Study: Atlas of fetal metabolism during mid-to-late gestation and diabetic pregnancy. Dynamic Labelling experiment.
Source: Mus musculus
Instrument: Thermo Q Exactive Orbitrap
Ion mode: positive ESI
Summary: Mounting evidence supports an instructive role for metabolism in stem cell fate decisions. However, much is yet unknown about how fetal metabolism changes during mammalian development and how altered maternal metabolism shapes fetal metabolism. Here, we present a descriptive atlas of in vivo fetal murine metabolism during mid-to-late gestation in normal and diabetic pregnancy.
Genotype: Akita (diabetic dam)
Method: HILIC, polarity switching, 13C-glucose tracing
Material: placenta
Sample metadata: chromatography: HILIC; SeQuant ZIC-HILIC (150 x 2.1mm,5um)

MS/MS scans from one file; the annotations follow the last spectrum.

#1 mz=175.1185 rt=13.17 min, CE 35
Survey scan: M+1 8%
(60.0562 457)
(70.0657 999) = C4H8N+
(98.9843 87)
(112.0873 131) = C5H10N3+
(116.0706 821) = C5H10NO2+ (*CCCC(N)C(=O)O)
(130.0977 324) = C5H12N3O+
(158.0925 231) = C6H12N3O2+
(175.1189 731) = C6H15N4O2+ (precursor)
#2 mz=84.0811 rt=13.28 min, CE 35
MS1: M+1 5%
(56.0502 51) = C3H6N+
(67.0550 22) = C5H7+
(84.0812 999) = C5H10N+ (precursor)
#3 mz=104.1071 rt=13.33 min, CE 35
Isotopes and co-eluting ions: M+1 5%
(58.0658 26) = C3H8N+
(60.0814 128) = C3H10N+
(104.1071 999) = C5H14NO+ (precursor)

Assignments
1 (175.1185): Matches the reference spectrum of Arginine. Formula C6H14N4O2, ion [M+H]+, structure NC(N)=NCCCC(N)C(=O)O.
2 (84.0811): Ion formula C5H10N+; adduct and structure open. Estimated probability 1.00.
Structure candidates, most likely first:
- 1,2,3,6-Tetrahydropyridine, C1=CCNCC1 as [M+H]+: 0.23
- Pentanenitrile, CCCCC#N as [M+H]+: 0.07
- Prolinol, OCC1CCCN1 as [M+H-H2O]+: 0.03
- other: 0.67
3 (104.1071): Ion formula C5H14NO+; adduct and structure open.
